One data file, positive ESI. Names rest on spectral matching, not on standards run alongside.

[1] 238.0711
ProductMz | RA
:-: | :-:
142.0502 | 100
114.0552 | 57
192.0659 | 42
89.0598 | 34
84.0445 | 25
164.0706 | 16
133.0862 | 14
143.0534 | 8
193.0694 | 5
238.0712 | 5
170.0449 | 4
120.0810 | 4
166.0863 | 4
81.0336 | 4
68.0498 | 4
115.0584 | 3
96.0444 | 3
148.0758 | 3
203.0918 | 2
Fragment formulas: 192.0659 C10H10NO3+, 142.0502 C6H8NO3+, 114.0552 C5H8NO2+, 84.0445 C4H6NO+. Composition C11H12NO5+; not identified further. Confidence 1.00. It comes off at 1.0 min.

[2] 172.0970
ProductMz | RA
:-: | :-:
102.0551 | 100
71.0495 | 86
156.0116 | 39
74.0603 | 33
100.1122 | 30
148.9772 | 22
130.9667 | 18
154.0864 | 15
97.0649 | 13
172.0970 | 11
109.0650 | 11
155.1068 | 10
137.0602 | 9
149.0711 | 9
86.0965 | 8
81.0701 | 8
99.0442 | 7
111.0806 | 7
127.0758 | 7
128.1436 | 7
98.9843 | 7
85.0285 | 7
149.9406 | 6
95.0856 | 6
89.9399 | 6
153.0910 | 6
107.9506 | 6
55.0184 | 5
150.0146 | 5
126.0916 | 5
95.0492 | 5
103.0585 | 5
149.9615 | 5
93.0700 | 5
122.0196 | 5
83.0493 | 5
Main product ions: 154.0864 C8H12NO2+, 102.0551 C4H8NO2+, 100.1122 C6H14N+, 97.0649 C6H9O+, 74.0603 C3H8NO+, 71.0495 C4H7O+. Likely formula C8H13NO3 ([M+H]+, ion C8H14NO3+). Confidence 0.93. It comes off at 0.8 min.
Ranked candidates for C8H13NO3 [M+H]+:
- C4-homoserine lactone, CCCC(=O)NC1CCOC1=O: 25%
- none of these: 75%

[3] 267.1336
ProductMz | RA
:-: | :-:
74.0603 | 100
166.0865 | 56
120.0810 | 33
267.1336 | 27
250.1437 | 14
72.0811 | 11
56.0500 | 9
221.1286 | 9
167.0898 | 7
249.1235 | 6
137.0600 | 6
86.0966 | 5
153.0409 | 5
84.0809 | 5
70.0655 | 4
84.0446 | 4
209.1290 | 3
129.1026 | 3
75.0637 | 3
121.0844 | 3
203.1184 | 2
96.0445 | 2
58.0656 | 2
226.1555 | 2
Neutral losses: CH2O2 (formic acid (or H2O + CO)) to 221.1286. Marker ions: 120.0810 phenylalanine immonium. Level 2: H-Thr-Phe-OH | C13H18N2O4 | [M+H]+ | N(C(=O)C(N)C(C)O)C(Cc1ccccc1)C(=O)O. It comes off at 1.0 min.

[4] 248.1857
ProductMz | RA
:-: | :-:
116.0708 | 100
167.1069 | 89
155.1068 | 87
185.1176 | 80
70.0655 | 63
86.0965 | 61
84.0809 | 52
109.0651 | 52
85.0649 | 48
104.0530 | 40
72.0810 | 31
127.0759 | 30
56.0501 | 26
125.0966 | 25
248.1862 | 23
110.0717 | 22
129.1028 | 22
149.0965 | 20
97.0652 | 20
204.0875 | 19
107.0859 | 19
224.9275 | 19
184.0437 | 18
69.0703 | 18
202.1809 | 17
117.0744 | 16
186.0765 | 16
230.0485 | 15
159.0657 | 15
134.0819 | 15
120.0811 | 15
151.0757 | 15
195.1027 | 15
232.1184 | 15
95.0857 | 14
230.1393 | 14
Peaks explained: 185.1176 C10H17O3+, 167.1069 C10H15O2+, 155.1068 C9H15O2+, 116.0708 C5H10NO2+. Best ion formula, uncertain: C12H26NO4+. Confidence 0.88. It comes off at 0.8 min.

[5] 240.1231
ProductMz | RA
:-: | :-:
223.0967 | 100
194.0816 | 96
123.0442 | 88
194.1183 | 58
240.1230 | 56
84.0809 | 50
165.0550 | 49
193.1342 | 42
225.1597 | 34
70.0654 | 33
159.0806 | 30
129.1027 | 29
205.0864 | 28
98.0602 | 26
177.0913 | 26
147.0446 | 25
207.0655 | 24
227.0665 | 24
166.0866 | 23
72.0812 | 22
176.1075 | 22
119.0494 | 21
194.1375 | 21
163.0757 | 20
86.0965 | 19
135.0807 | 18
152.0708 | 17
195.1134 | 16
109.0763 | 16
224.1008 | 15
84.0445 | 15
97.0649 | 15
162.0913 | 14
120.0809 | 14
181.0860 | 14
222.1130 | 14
Main product ions: 223.0967 C12H15O4+, 194.0816 C10H12NO3+. Composition C12H18NO4+; not identified further. Confidence 1.00. It comes off at 0.8 min.

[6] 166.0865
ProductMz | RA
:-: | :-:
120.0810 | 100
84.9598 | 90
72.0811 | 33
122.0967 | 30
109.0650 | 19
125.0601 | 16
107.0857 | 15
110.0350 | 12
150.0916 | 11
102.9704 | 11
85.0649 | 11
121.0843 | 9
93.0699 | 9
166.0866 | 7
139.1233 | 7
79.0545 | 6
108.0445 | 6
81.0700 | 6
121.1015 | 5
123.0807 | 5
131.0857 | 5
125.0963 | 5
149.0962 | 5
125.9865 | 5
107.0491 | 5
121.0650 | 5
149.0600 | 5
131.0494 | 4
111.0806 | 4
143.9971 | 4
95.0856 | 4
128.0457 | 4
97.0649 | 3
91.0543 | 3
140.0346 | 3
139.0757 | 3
Main product ions: 125.0601 C7H9O2+, 122.0967 C8H12N+, 120.0810 C8H10N+, 109.0650 C7H9O+, 107.0857 C8H11+, 85.0649 C5H9O+. Composition C9H12NO2+; not identified further. Possibly formed in the source. Confidence 1.00. It comes off at 0.9 min.

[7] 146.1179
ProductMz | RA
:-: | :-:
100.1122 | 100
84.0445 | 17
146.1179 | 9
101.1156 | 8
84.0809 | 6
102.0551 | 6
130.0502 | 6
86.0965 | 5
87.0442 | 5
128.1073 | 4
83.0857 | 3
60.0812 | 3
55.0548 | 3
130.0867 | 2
Main product ions: 100.1122 C6H14N+, 84.0445 C4H6NO+. Composition C7H16NO2+; not identified further. Confidence 1.00. It comes off at 0.7 min.

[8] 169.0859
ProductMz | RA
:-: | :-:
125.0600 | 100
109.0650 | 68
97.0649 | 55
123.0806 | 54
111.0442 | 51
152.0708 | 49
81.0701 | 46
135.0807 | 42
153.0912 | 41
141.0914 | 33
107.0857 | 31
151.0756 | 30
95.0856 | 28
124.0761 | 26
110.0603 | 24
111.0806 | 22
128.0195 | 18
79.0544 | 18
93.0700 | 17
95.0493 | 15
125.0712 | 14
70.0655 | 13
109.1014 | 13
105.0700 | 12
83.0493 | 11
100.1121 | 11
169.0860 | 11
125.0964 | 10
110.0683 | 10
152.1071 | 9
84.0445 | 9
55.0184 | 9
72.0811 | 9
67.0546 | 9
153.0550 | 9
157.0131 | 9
Assigned ions: 125.0600 C7H9O2+, 109.0650 C7H9O+, 97.0649 C6H9O+. The ion is best explained as C9H13O3+. It comes off at 0.9 min.

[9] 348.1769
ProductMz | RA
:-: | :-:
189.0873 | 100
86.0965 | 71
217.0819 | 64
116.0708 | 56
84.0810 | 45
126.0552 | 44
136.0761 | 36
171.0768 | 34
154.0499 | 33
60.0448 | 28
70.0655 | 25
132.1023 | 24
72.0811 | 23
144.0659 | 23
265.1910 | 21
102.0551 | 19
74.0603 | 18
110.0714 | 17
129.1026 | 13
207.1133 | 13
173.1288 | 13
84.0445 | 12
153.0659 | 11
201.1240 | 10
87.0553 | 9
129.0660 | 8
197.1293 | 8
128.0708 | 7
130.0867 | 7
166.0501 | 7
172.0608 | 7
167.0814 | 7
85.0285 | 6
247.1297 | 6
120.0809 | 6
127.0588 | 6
Likely formula C14H25N3O7 ([M+H]+, ion C14H26N3O7+). Confidence 0.97. It comes off at 0.9 min.

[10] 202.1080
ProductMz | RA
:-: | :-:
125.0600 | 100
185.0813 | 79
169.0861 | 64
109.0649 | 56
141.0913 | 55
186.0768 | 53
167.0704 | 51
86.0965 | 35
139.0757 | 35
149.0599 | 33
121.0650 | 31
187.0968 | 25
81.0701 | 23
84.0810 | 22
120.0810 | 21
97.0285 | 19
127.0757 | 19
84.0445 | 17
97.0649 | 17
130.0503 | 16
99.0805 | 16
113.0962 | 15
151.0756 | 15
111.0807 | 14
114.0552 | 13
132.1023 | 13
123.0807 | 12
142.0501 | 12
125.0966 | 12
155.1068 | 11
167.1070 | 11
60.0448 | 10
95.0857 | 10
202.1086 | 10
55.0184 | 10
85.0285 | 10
Peaks explained: 185.0813 C9H13O4+, 125.0600 C7H9O2+. Composition C9H16NO4+; not identified further. Confidence 0.98. It comes off at 0.9 min.

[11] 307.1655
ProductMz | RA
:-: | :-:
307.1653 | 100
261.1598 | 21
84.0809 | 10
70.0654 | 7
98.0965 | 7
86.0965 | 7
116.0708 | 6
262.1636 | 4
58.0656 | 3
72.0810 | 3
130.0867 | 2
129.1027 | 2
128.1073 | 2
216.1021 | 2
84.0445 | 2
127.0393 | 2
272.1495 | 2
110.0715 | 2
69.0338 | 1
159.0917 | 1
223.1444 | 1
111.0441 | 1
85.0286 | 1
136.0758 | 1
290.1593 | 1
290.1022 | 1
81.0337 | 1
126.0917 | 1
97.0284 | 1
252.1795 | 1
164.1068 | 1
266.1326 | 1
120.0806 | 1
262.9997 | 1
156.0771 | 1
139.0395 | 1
Fragment formulas: 261.1598 C15H21N2O2+, 98.0965 C6H12N+, 84.0809 C5H10N+, 70.0654 C4H8N+. Best ion formula, uncertain: C16H23N2O4+. Confidence 0.74. It comes off at 0.7 min.

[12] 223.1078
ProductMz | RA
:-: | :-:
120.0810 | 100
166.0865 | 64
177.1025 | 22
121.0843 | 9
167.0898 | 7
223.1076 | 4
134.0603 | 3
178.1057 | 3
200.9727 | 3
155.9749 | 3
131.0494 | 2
Neutral losses: CH2O2 (formic acid (or H2O + CO)) to 177.1025. Characteristic ions: 120.0810 phenylalanine immonium. Putatively Glycyl-L-phenylalanine (C11H14N2O3, [M+H]+): NCC(=O)NC(Cc1ccccc1)C(=O)O. It comes off at 0.9 min.

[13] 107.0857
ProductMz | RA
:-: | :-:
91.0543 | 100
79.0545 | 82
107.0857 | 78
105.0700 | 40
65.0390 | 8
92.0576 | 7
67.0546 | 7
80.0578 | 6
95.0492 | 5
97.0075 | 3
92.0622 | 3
Composition C8H11+; not identified further. Confidence 1.00. It comes off at 0.9 min.

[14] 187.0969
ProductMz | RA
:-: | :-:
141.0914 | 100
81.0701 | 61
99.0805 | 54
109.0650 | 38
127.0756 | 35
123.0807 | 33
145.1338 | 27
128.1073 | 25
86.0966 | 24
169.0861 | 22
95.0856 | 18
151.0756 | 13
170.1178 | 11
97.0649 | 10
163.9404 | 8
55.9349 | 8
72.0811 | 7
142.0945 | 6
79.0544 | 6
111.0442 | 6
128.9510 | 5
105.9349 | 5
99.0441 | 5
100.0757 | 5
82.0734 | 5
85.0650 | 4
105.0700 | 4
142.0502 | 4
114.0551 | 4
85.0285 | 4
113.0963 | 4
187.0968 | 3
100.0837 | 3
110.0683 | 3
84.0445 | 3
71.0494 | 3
Fragment formulas: 141.0914 C8H13O2+, 99.0805 C6H11O+, 81.0701 C6H9+. Formula only (level 4): ion C9H15O4+; adduct uncertain. It comes off at 0.9 min.

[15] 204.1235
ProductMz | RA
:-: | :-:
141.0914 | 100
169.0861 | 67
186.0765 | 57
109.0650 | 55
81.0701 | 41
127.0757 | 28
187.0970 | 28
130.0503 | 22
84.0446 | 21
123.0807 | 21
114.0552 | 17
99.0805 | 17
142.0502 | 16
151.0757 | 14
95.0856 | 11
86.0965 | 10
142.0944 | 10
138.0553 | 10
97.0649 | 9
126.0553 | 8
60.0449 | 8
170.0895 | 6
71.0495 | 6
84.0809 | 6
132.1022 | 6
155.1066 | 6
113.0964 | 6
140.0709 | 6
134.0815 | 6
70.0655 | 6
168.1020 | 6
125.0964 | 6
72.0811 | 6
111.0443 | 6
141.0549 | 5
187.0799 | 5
Peaks explained: 187.0970 C9H15O4+, 169.0861 C9H13O3+, 141.0914 C8H13O2+, 127.0757 C7H11O2+, 109.0650 C7H9O+, 81.0701 C6H9+. Composition C9H18NO4+; not identified further. Confidence 1.00. It comes off at 0.8 min.

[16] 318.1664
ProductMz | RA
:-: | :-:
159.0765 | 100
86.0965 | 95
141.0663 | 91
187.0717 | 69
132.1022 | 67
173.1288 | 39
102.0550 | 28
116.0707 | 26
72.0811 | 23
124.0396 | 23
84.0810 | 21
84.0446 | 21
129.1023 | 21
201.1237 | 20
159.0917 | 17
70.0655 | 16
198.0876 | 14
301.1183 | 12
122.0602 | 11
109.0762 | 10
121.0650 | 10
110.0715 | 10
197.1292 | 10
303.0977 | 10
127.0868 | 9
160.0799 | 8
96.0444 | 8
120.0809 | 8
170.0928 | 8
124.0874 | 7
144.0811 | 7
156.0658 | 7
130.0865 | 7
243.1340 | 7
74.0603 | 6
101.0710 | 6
Peaks explained: 187.0717 C7H11N2O4+, 173.1288 C8H17N2O2+, 159.0765 C6H11N2O3+, 141.0663 C6H9N2O2+, 132.1022 C6H14NO2+, 86.0965 C5H12N+. Likely formula C13H23N3O6 ([M+H]+, ion C13H24N3O6+). Confidence 0.97. It comes off at 0.9 min.

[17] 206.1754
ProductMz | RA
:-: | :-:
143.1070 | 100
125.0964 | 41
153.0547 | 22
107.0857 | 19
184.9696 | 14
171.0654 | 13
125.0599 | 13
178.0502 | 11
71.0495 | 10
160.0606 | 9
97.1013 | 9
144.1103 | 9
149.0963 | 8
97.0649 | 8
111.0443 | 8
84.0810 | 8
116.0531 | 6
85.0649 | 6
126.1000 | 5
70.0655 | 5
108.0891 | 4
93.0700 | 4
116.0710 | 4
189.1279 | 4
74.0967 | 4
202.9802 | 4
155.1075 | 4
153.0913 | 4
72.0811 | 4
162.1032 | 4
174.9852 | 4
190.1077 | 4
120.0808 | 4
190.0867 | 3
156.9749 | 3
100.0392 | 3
Fragment formulas: 143.1070 C8H15O2+, 125.0964 C8H13O+, 107.0857 C8H11+, 97.1013 C7H13+, 97.0649 C6H9O+, 71.0495 C4H7O+. Likely formula C10H20O3 ([M+NH4]+, ion C10H24NO3+). Confidence 0.94. It comes off at 0.9 min.

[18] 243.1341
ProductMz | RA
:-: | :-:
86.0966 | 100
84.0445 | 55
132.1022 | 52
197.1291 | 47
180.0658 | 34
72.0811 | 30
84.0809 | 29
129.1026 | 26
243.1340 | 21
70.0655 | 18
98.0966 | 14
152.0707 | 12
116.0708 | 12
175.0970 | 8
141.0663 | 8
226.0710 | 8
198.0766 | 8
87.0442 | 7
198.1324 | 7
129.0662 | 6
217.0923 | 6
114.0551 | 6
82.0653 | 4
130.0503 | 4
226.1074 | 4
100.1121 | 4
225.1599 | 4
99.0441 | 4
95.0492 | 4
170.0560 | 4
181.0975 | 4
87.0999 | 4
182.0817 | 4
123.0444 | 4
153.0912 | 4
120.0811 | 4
Assigned ions: 86.0966 C5H12N+, 84.0445 C4H6NO+. Composition C11H19N2O4+; not identified further. Class: Carboxylic acids and derivatives. Confidence 1.00. It comes off at 0.7 min.
